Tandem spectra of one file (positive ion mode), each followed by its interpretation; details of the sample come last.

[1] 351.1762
m/z 132.1018[3]; 140.0705[3]; 143.1178[5] C7H15N2O+; 189.1232[13] C8H17N2O3+; 210.1123[3]; 221.1284[10] C12H17N2O2+; 249.1232[4]; 251.1389[2]; 267.1338[100] C13H19N2O4+ (CH8O4 lost); 268.1373[8]; 279.1337[3]; 297.1443[12] C14H21N2O5+ (3 H2O lost); 315.1547[22] C14H23N2O6+ (2 H2O lost)
Best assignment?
Ion C14H27N2O8+, likely [M+H]+ of C14H26N2O8; structure open. Likely class: Carboxylic acids and derivatives. Retention time: 36 s.

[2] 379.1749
m/z 109.0647[13] C7H9O+; 121.0648[16] C8H9O+; 129.0544[10] C6H9O3+; 141.0545[9] C7H9O3+; 163.0754[18] C10H11O2+; 193.0860[14] C11H13O3+; 205.0859[15] C12H13O3+; 213.1277[14] C15H17O+; 237.0757[55] C12H13O5+; 237.1275[9] C17H17O+; 241.1220[20] C16H17O2+; 243.1012[33] C15H15O3+; 255.1379[10] C17H19O2+; 259.1326[12] C16H19O3+; 261.1122[15] C15H17O4+; 273.1481[10] C17H21O3+; 275.1279[61] C16H19O4+; 277.1434[92] C16H21O4+; 278.1465[12]; 283.1332[16] C18H19O3+ (C2H8O4 lost); 287.1276[11] C17H19O4+ (C3H8O3 lost); 301.1432[31] C18H21O4+ (C2H6O3 lost); 311.1279[26] C19H19O4+ (CH8O3 lost); 319.1537[19] C18H23O5+ (C2H4O2 lost); 329.1381[77] C19H21O5+ (CH6O2 lost); 347.1489[100] C19H23O6+ (CH4O lost); 361.1644[27] C20H25O6+ (H2O lost); 379.1749[59] C20H27O7+ precursor
Best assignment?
Composition C20H27O7+; not identified further. Retention time: 120 s.

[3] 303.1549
m/z 130.0498[100] C5H8NO3+; 131.0531[3]; 132.1018[46] C6H14NO2+; 133.1050[2]; 152.1069[4] C9H14NO+; 170.1175[10] C9H16NO2+; 172.0603[26] C7H10NO4+; 197.1282[6] C10H17N2O2+; 198.1123[76] C10H16NO3+; 199.1156[5]; 239.1388[7] C12H19N2O3+ (CH2O2 + H2O lost); 243.1338[13] C11H19N2O4+ (C2H4O2 lost); 244.1179[3]; 257.1494[23] C12H21N2O4+ (CH2O2 lost); 261.1443[11] C11H21N2O5+ (C2H2O lost); 285.1443[6] C13H21N2O5+ (H2O lost); 303.1551[4] C13H23N2O6+ precursor
Identity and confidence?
Ion C13H23N2O6+, likely [M+H]+ of C13H22N2O6; structure open. Likely class: Carboxylic acids and derivatives. Retention time: 129 s.
Ranked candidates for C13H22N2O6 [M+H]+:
- CC(=O)NC(CCC(=O)NC(CC(C)C)C(=O)O)C(=O)O (in silico), p=0.09
- CCC(C)C(NC(=O)CCC(NC(C)=O)C(=O)O)C(=O)O (in silico), p=0.04
- something else, p=0.87

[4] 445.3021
m/z 102.0551[2]; 120.0655[10] C4H10NO3+; 131.1179[4] C6H15N2O+; 185.1648[98] C10H21N2O+; 186.1680[8]; 203.1389[2]; 213.1597[100] C11H21N2O2+; 214.1634[7]; 215.1390[38] C10H19N2O3+; 216.1421[3]; 233.1495[88] C10H21N2O4+; 234.1531[6]; 281.2219[3]; 312.7964[2]; 312.8114[2]; 312.8284[2]; 312.8461[2]; 312.8666[2]; 314.2071[3]; 326.2440[6] C17H32N3O3+
Best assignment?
Ion C21H41N4O6+, likely [M+H]+ of C21H40N4O6; structure open. Retention time: 175 s.

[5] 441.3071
m/z 102.0913[3]; 131.1179[25] C6H15N2O+; 144.0656[16] C6H10NO3+; 185.1648[89] C10H21N2O+; 186.1680[6]; 211.1439[7] C11H19N2O2+; 213.1596[100] C11H21N2O2+; 214.1631[7]; 229.1546[95] C11H21N2O3+; 230.1579[5]; 281.2225[3]; 310.2124[6] C16H28N3O3+; 312.7892[2]; 312.8174[4]; 312.8331[4]; 312.8509[4]; 312.8701[3]; 312.8892[3]; 312.9102[2]; 326.2435[7] C17H32N3O3+; 328.2231[9] C16H30N3O4+; 338.2072[4] C17H28N3O4+; 423.2978[9] C22H39N4O4+ (H2O lost); 441.3072[24] C22H41N4O5+ precursor
What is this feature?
Ion C22H41N4O5+, likely [M+H]+ of C22H40N4O5; structure open. Retention time: 176 s.

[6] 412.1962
m/z 239.1059[2]; 259.1331[2]; 271.1325[2]; 273.1483[7] C17H21O3+; 281.1172[2]; 287.1274[4] C17H19O4+; 299.1276[10] C18H19O4+; 301.1431[8] C18H21O4+; 303.1222[3]; 315.1228[3]; 317.1382[47] C18H21O5+ (C2H9NO3 lost); 318.1413[4]; 319.1172[3]; 327.1226[20] C19H19O5+ (CH11NO3 lost); 333.1695[2]; 345.1333[100] C19H21O6+ (CH9NO2 lost); 346.1366[9]; 359.1489[15] C20H23O6+ (2 H2O + NH3 lost); 363.1437[43] C19H23O7+ (CH7NO lost); 364.1471[4]; 377.1594[31] C20H25O7+ (H2O + NH3 lost); 378.1624[3]; 395.1701[81] C20H27O8+ (NH3 lost); 396.1737[12]
Best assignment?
Ion C20H30NO8+, likely [M+NH4]+ of C20H26O8; structure open. Retention time: 245 s.

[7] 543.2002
m/z 122.0269[4]; 130.0499[2]; 164.0375[5] C5H10NO3S+; 289.1432[3]; 299.1276[5]; 317.1381[24]; 318.1414[3]; 345.1332[100]; 346.1365[11]; 363.1437[31]; 364.1471[4]; 420.1473[13] C21H26NO6S+; 421.1507[2]; 449.1262[6] C22H25O8S+ (C2H10N2O2 lost); 462.1580[10] C23H28NO7S+ (CH7NO3 lost); 466.1530[19] C22H28NO8S+ (C2H7NO2 lost); 467.1559[3]; 508.1633[13] C24H30NO9S+ (H2O + NH3 lost); 509.1671[2]
Identity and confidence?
Ion C24H35N2O10S+, likely [M+NH4]+ of C24H31NO10S; structure open. Likely class: Carboxylic acids and derivatives. Retention time: 261 s.

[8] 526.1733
m/z 122.0270[7] C3H8NO2S+; 130.0499[3]; 164.0375[8] C5H10NO3S+; 229.1223[3]; 243.1378[2]; 255.1376[2]; 257.1165[3]; 271.1325[4] C17H19O3+; 275.1275[3]; 281.1172[4]; 289.1432[7] C17H21O4+; 299.1276[11] C18H19O4+; 309.1117[2]; 317.1382[44] C18H21O5+; 318.1418[4]; 327.1225[4]; 345.1332[100] C19H21O6+; 346.1365[13]; 363.1436[20] C19H23O7+; 364.1471[3]; 420.1473[24] C21H26NO6S+; 421.1504[5]; 449.1261[13] C22H25O8S+ (C2H7NO2 lost); 462.1579[8] C23H28NO7S+ (CH2O2 + H2O lost); 466.1528[18] C22H28NO8S+ (C2H4O2 lost); 467.1565[3]; 508.1627[2]
Which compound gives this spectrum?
Ion C24H32NO10S+, likely [M+H]+ of C24H31NO10S; structure open. Likely class: Carboxylic acids and derivatives. Retention time: 261 s.

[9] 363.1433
m/z 101.0597[13] C5H9O2+; 111.0804[9] C7H11O+; 113.0597[18] C6H9O2+; 115.0753[12] C6H11O2+; 123.0804[15]; 139.0752[10] C8H11O2+; 169.0859[9] C9H13O3+; 211.1116[9] C15H15O+; 213.0910[17] C14H13O2+; 217.0860[11] C13H13O3+; 225.1273[9] C16H17O+; 229.1223[14] C15H17O2+; 239.1066[12] C16H15O2+; 243.1378[11] C16H19O2+; 253.1221[12] C17H17O2+; 257.1169[25] C16H17O3+; 271.1324[21] C17H19O3+ (C2H4O4 lost); 275.1273[15] C16H19O4+ (C3H4O3 lost); 281.1172[28] C18H17O3+ (CH6O4 lost); 289.1432[30] C17H21O4+ (C2H2O3 lost); 299.1275[38] C18H19O4+ (CH2O2 + H2O lost); 309.1126[8] C19H17O4+ (3 H2O lost); 317.1380[100] C18H21O5+ (CH2O2 lost); 318.1411[11]; 327.1228[15] C19H19O5+ (2 H2O lost); 345.1331[74] C19H21O6+ (H2O lost); 346.1367[11]; 363.1436[34] C19H23O7+ precursor
Annotation?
Composition C19H23O7+; not identified further. Retention time: 273 s.

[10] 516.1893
m/z 255.1381[2]; 271.1326[3]; 273.1484[6] C17H21O3+; 281.1172[2]; 299.1274[8] C18H19O4+; 301.1434[5] C18H21O4+; 317.1381[23] C18H21O5+; 318.1417[3]; 327.1227[7]; 335.1312[3]; 345.1332[100] C19H21O6+; 346.1366[14]; 363.1437[22] C19H23O7+; 364.1467[3]; 379.1208[23] C19H23O6S+; 380.1240[4]; 420.1471[3]; 435.1472[10] C22H27O7S+ (CH7NO3 lost); 463.1423[7] C23H27O8S+ (2 H2O + NH3 lost); 481.1528[11] C23H29O9S+ (H2O + NH3 lost)
Which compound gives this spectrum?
Composition C23H34NO10S+; not identified further. Another ion of the same compound would help confirm this. Retention time: 274 s.

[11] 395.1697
m/z 113.0597[17] C6H9O2+; 203.0703[24] C12H11O3+; 237.1271[12] C17H17O+; 239.1065[11]; 253.1222[27] C17H17O2+; 255.1379[16] C17H19O2+; 257.1171[20] C16H17O3+; 265.1225[20] C18H17O2+; 271.0972[16]; 271.1327[38] C17H19O3+; 273.1488[24] C17H21O3+; 281.1174[28] C18H17O3+; 283.1329[20] C18H19O3+; 299.1277[100] C18H19O4+ (C2H8O4 lost); 300.1311[11]; 309.1124[14] C19H17O4+ (CH10O4 lost); 317.1383[90] C18H21O5+ (C2H6O3 lost); 318.1419[12]; 327.1227[70] C19H19O5+ (CH8O3 lost); 328.1261[10]; 331.1539[25] C19H23O5+ (CH2O2 + H2O lost); 345.1332[99] C19H21O6+ (CH6O2 lost); 346.1364[15]; 349.1647[40] C19H25O6+ (CH2O2 lost); 359.1490[37] C20H23O6+ (2 H2O lost); 363.1439[29] C19H23O7+ (CH4O lost); 377.1596[58] C20H25O7+ (H2O lost); 395.1692[35] C20H27O8+ precursor
Best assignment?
Composition C20H27O8+; not identified further. Retention time: 281 s.

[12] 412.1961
m/z 203.0700[6] C12H11O3+; 209.0784[6]; 223.0939[7]; 253.1220[6] C17H17O2+; 255.1375[4]; 265.1219[5] C18H17O2+; 271.1329[11] C17H19O3+; 273.1483[9] C17H21O3+; 281.1173[6] C18H17O3+; 283.1325[6] C18H19O3+; 299.1276[23] C18H19O4+; 301.1434[5] C18H21O4+; 309.1121[6] C19H17O4+; 317.1382[34] C18H21O5+ (C2H9NO3 lost); 318.1414[4]; 327.1226[23] C19H19O5+ (CH11NO3 lost); 328.1263[5]; 331.1538[7] C19H23O5+ (CH7NO3 lost); 345.1331[61] C19H21O6+ (CH9NO2 lost); 346.1364[7]; 349.1644[35] C19H25O6+ (CH5NO2 lost); 350.1673[4]; 359.1487[19] C20H23O6+ (2 H2O + NH3 lost); 363.1437[26] C19H23O7+ (CH7NO lost); 377.1594[58] C20H25O7+ (H2O + NH3 lost); 378.1626[12]; 395.1699[100] C20H27O8+ (NH3 lost); 396.1733[18]
What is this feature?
Ion C20H30NO8+, likely [M+NH4]+ of C20H26O8; structure open. Retention time: 282 s.

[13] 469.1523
m/z 203.0700[7] C12H11O3+; 225.1273[4]; 237.1278[5] C17H17O+; 253.1220[5] C17H17O2+; 255.1379[6] C17H19O2+; 265.1220[5] C18H17O2+; 271.1325[8] C17H19O3+; 281.1172[9] C18H17O3+; 283.1326[6] C18H19O3+; 299.1275[21] C18H19O4+; 301.1432[4]; 307.0631[5] C15H15O5S+; 309.1117[7] C19H17O4+; 317.1382[30] C18H21O5+; 318.1414[4]; 327.1225[19] C19H19O5+; 345.1332[100] C19H21O6+; 346.1368[12]; 363.1436[7] C19H23O7+; 365.1053[6] C18H21O6S+; 371.1301[6] C21H23O4S+ (CH6O5 lost); 387.1256[7] C21H23O5S+ (CH6O4 lost); 405.1365[26] C21H25O6S+ (CH2O2 + H2O lost); 406.1398[6]; 415.1206[13] C22H23O6S+ (3 H2O lost); 433.1314[28] C22H25O7S+ (2 H2O lost); 434.1339[4]; 451.1415[4] C22H27O8S+ (H2O lost)
Which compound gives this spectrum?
Composition C22H29O9S+; not identified further. Another ion of the same compound would help confirm this. Retention time: 292 s.

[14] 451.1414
m/z 101.0596[12] C5H9O2+; 109.0647[14] C7H9O+; 111.0804[11] C7H11O+; 113.0596[15] C6H9O2+; 115.0754[13] C6H11O2+; 123.0804[17]; 125.0595[7] C7H9O2+; 137.0961[12] C9H13O+; 169.0857[11] C9H13O3+; 203.0698[11] C12H11O3+; 239.1066[7] C16H15O2+; 243.1015[8] C15H15O3+; 253.1225[11] C17H17O2+; 255.1371[7] C17H19O2+; 271.1328[15] C17H19O3+; 281.1166[22] C18H17O3+; 299.1273[29] C18H19O4+; 307.0633[13] C15H15O5S+; 309.1121[12] C19H17O4+; 311.0939[19] C15H19O5S+; 317.1381[12] C18H21O5+; 327.1224[35] C19H19O5+; 345.1333[100] C19H21O6+; 346.1357[8]; 387.1256[20] C21H23O5S+ (CH2O2 + H2O lost); 405.1362[38] C21H25O6S+ (CH2O2 lost); 415.1210[21] C22H23O6S+ (2 H2O lost); 433.1314[21] C22H25O7S+ (H2O lost)
Identity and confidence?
Ion C22H27O8S+, likely [M+H]+ of C22H26O8S; structure open. Retention time: 293 s.

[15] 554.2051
m/z 101.0598[3]; 118.0320[41] C4H8NOS+; 123.0803[2]; 132.0477[3]; 150.0583[19] C5H12NO2S+; 158.0813[6] C7H12NO3+; 160.0426[64] C6H10NO2S+; 161.0461[2]; 174.0582[81] C7H12NO2S+; 175.0615[3]; 192.0688[34] C7H14NO3S+; 229.1220[2]; 231.1010[2]; 257.1162[2]; 275.1272[2]; 281.1170[3]; 289.1434[8] C17H21O4+; 299.1276[9] C18H19O4+; 309.1116[2]; 317.1381[37] C18H21O5+; 318.1419[6]; 327.1227[2]; 345.1331[100] C19H21O6+; 346.1363[15]; 363.1436[24] C19H23O7+; 364.1475[2]; 494.1841[7] C24H32NO8S+ (C2H4O2 lost)
Best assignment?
Ion C26H36NO10S+, likely [M+H]+ of C26H35NO10S; structure open. Likely class: Carboxylic acids and derivatives. Retention time: 302 s.

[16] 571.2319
m/z 118.0321[17] C4H8NOS+; 132.0476[2]; 150.0583[7] C5H12NO2S+; 158.0810[5] C7H12NO3+; 160.0426[49] C6H10NO2S+; 174.0583[60] C7H12NO2S+; 175.0616[2]; 192.0687[44] C7H14NO3S+; 193.0724[2]; 289.1434[2]; 299.1274[5]; 317.1381[20]; 318.1415[2]; 345.1331[100]; 346.1366[12]; 363.1436[28]; 364.1465[4]; 494.1845[6] C24H32NO8S+ (C2H7NO2 lost); 536.1945[6] C26H34NO9S+ (H2O + NH3 lost)
Best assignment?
Composition C26H39N2O10S+; not identified further. Another ion of the same compound would help confirm this. Retention time: 302 s.

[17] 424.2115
m/z 109.1012[3] C8H13+; 113.0595[1]; 121.1011[1] C9H13+; 123.0417[1]; 123.0804[1]; 123.1168[1] C9H15+; 125.1326[1] C9H17+; 135.1168[2] C10H15+; 137.1325[3] C10H17+; 191.1794[17] C14H23+; 192.1827[1]; 206.0446[1]; 232.0240[2] C11H6NO5+; 234.0397[21] C11H8NO5+; 235.0432[1]; 274.0710[1]; 286.0712[1] C15H12NO5+; 288.0866[2] C15H14NO5+; 300.0865[1] C16H14NO5+; 342.1337[7] C19H20NO5+ (C6H10 lost); 343.1378[1]; 356.1496[1]; 368.1498[1]; 378.2069[1] C24H28NO3+ (CH2O2 lost); 396.2171[2] C24H30NO4+ (CO lost); 406.2010[2] C25H28NO4+ (H2O lost); 424.2118[100] C25H30NO5+ precursor
What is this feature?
Composition C25H30NO5+; not identified further. Retention time: 435 s.

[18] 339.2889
m/z 107.0853[5] C8H11+; 109.0647[3] C7H9O+; 109.1012[17] C8H13+; 111.0803[5] C7H11O+; 111.1166[6] C8H15+; 113.0595[4] C6H9O2+; 121.1011[13] C9H13+; 123.0414[3]; 123.0804[9]; 123.1167[9] C9H15+; 125.0593[2] C7H9O2+; 125.0959[4] C8H13O+; 135.1169[10] C10H15+; 137.0571[6]; 137.0959[4] C9H13O+; 137.1323[3] C10H17+; 139.0753[3] C8H11O2+; 139.1116[4] C9H15O+; 149.1323[7] C11H17+; 151.1479[5] C11H19+; 155.1064[2] C9H15O2+; 163.1478[4] C12H19+; 165.1635[2] C12H21+; 191.1789[2] C14H23+; 209.0782[9]; 265.2523[4] C18H33O+ (C3H6O2 lost); 303.2316[3]; 339.2892[100] C21H39O3+ precursor
Annotation?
Composition C21H39O3+; not identified further. Retention time: 442 s.

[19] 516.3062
m/z 120.9660[4]; 123.0414[2]; 123.0803[2]; 195.0026[2]; 339.2892[10] C21H39O3+; 441.2374[24] C21H39NaO6P+ (C3H9NO lost); 442.2408[5]; 459.2481[100] C21H41NaO7P+ (C3H7N lost); 460.2514[15]
What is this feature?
Lipid LPE 19:1 (C24H48NO7P, [M+Na]+); chains and positions are not fixed. Retention time: 444 s.

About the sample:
Sample origin: Streptomyces sp.
Instrument: Q Exactive
Preparation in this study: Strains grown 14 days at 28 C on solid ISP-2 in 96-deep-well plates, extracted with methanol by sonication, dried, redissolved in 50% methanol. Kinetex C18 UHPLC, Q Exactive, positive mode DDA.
Medium: ISP-2 agar
Extract: methanol
Material: culture extract
Time: 14 days
Method: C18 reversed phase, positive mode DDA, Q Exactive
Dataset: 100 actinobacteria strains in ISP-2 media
